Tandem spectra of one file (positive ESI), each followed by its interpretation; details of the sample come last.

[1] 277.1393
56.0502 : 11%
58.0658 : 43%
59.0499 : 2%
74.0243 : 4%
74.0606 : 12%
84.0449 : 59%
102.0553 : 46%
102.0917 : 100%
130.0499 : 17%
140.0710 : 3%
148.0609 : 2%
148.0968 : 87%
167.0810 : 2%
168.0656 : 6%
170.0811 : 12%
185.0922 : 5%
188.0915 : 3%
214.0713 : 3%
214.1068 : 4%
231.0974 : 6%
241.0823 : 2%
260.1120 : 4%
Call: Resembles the [M+H]+ spectrum of gamma-Glutamylleucine (CC(C)CC(N=C(O)CCC(N)C(=O)O)C(=O)O, m/z 261.1445); the precursor differs by +O. So [M+H]+ of C11H20N2O6. The scaffold is a hypothesis. RT = 1.0 min.
Peak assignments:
  148.0968 = C6H14NO3+
  130.0499 = C5H8NO3+
  102.0917 = C5H12NO+
  102.0553 = C4H8NO2+
  84.0449 = C4H6NO+
  56.0502 = C3H6N+

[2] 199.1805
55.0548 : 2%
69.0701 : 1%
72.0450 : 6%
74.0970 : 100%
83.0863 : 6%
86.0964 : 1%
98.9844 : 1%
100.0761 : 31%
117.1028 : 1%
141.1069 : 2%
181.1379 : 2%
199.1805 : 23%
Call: Ion C11H23N2O+, likely [M+H]+ of C11H22N2O; structure open. Likely class: Organic carbonic acids and derivatives. RT = 1.0 min.
Ranked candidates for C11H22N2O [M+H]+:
  3-cyclohexyl-1,1-diethylurea, CCN(CC)C(=O)NC1CCCCC1 (0.20)
  other (0.80)
Peak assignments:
  199.1805 = C11H23N2O+ (precursor)
  100.0761 = C5H10NO+ loss of C6H13N
  83.0863 = C6H11+
  74.0970 = C4H12N+
  72.0450 = C3H6NO+

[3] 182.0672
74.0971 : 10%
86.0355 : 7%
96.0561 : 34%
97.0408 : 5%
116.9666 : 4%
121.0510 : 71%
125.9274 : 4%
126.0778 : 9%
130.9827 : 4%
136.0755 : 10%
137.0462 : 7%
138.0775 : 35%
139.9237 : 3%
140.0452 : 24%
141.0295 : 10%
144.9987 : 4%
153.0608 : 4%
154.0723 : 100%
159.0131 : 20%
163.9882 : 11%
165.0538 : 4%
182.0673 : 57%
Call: Composition C6H8N5O2+; not identified further. RT = 1.0 min.
Peak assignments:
  182.0673 = C6H8N5O2+ (precursor)
  154.0723 = C5H8N5O+ loss of CO
  140.0452 = C5H6N3O2+ loss of CH2N2
  138.0775 = C5H8N5+ loss of CO2
  137.0462 = C5H5N4O+ loss of CH3NO
  121.0510 = C5H5N4+ loss of CH3NO2
  97.0408 = C4H5N2O+ loss of C2H3N3O
  96.0561 = C4H6N3+ loss of C2H2N2O2

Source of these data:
Source: Synechococcus elongatus
Instrument: Q Exactive HF
Preparation in this study: Cells extracted with 20% or 80% methanol; LC-MS/MS on a Q Exactive HF.
Sample: genotype: wild type; extract: 80% methanol; strain: PCC 7942
Data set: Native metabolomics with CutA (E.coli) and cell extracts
